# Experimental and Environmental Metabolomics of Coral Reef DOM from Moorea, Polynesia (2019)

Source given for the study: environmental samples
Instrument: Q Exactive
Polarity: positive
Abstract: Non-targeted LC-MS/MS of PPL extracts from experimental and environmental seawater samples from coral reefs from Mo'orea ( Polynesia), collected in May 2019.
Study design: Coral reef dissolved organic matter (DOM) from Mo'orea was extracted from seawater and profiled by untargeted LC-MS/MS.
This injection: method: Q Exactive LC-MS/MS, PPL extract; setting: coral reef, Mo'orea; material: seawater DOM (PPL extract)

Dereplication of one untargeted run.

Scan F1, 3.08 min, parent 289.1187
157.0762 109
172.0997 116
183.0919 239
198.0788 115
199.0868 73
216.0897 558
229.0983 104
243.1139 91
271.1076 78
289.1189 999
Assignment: C15H17N2O4+; most likely C15H16N2O4 as [M+H]+. No structure assigned.
Peak assignments: 289.1189 precursor | 271.1076 C15H15N2O3+ (loss of H2O) | 243.1139 C14H15N2O2+ (loss of CH2O2) | 229.0983 C13H13N2O2+ (loss of C2H4O2) | 216.0897 C12H12N2O2+• | 199.0868 C12H11N2O+ (loss of C3H6O3) | 198.0788 C12H10N2O+• | 183.0919 C12H11N2+ | 172.0997 C11H12N2+• | 157.0762 C10H9N2+

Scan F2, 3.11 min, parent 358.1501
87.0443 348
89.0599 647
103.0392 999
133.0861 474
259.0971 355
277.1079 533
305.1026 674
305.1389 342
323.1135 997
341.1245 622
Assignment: Ion formula C16H24NO8+; adduct and structure open.
Peak assignments: 341.1245 C16H21O8+ (loss of NH3) | 323.1135 C16H19O7+ (loss of H2O + NH3) | 305.1026 C16H17O6+ (loss of 2 H2O + NH3) | 277.1079 C15H17O5+ (loss of CH7NO3) | 259.0971 C15H15O4+ (loss of CH9NO4) | 133.0861 C6H13O3+ | 103.0392 C4H7O3+ | 89.0599 C4H9O2+ | 87.0443 C4H7O2+

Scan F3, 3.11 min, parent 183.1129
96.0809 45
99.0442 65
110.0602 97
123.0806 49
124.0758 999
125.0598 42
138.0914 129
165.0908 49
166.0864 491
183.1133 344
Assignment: C9H15N2O2+; most likely C9H14N2O2 as [M+H]+. No structure assigned.
Peak assignments: 183.1133 precursor | 166.0864 C9H12NO2+ (loss of NH3) | 138.0914 C8H12NO+ (loss of CH3NO) | 125.0598 C7H9O2+ (loss of C2H6N2) | 124.0758 C7H10NO+ (loss of C2H5NO) | 123.0806 C8H11O+ (loss of CH4N2O) | 110.0602 C6H8NO+ (loss of C3H7NO) | 99.0442 C5H7O2+ (loss of C4H8N2) | 96.0809 C6H10N+ (loss of C3H5NO2)

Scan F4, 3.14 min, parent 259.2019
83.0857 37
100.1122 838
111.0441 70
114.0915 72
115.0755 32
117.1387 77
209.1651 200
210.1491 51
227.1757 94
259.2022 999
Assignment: C13H27N2O3+; most likely C13H26N2O3 as [M+H]+. No structure assigned. Class: Fatty Acyls.
Structure candidates for C13H26N2O3 [M+H]+, most likely first: methyl 6-(6-aminohexylamino)-6-oxohexanoate, COC(=O)CCCCC(=O)NCCCCCCN, p=45% | 7-(6-aminohexylamino)-7-oxoheptanoic acid, NCCCCCCNC(=O)CCCCCC(=O)O, p=18% | something else, p=37%
Peak assignments: 259.2022 precursor | 227.1757 C12H23N2O2+ (loss of CH4O) | 210.1491 C12H20NO2+ (loss of CH7NO) | 209.1651 C12H21N2O+ (loss of CH6O2) | 117.1387 C6H17N2+ | 114.0915 C6H12NO+ | 111.0441 C6H7O2+ | 100.1122 C6H14N+ | 83.0857 C6H11+

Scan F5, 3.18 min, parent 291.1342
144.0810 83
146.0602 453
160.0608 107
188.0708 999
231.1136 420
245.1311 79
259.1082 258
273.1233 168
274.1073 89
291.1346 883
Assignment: Ion formula C15H19N2O4+; adduct and structure open.
Peak assignments: 291.1346 precursor | 274.1073 C15H16NO4+ (loss of NH3) | 273.1233 C15H17N2O3+ (loss of H2O) | 259.1082 C14H15N2O3+ (loss of CH4O) | 231.1136 C13H15N2O2+ (loss of C2H4O2) | 188.0708 C11H10NO2+ | 160.0608 C6H10NO4+ | 146.0602 C9H8NO+ | 144.0810 C10H10N+

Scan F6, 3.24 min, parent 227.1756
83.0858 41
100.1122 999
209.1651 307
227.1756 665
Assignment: Ion formula C12H23N2O2+; adduct and structure open.
Peak assignments: 227.1756 precursor | 209.1651 C12H21N2O+ (loss of H2O) | 100.1122 C6H14N+ | 83.0858 C6H11+

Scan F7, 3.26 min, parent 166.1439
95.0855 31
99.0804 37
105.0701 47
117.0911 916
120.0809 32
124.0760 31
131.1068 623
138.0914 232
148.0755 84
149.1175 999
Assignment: C7H20NO3+; most likely C7H16O3 as [M+NH4]+. No structure assigned.
Peak assignments: 149.1175 C7H17O3+ (loss of NH3) | 131.1068 C7H15O2+ (loss of H2O + NH3) | 117.0911 C6H13O2+ (loss of CH7NO)

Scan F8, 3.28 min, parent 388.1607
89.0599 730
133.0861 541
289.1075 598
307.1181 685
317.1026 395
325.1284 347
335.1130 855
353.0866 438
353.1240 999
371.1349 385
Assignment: C17H26NO9+; most likely C17H22O9 as [M+NH4]+. No structure assigned.
Peak assignments: 371.1349 C17H23O9+ (loss of NH3) | 353.1240 C17H21O8+ (loss of H2O + NH3) | 335.1130 C17H19O7+ (loss of 2 H2O + NH3) | 325.1284 C16H21O7+ (loss of CH5NO2) | 317.1026 C17H17O6+ (loss of H9NO3) | 307.1181 C16H19O6+ (loss of CH7NO3) | 289.1075 C16H17O5+ (loss of CH9NO4) | 133.0861 C6H13O3+ | 89.0599 C4H9O2+
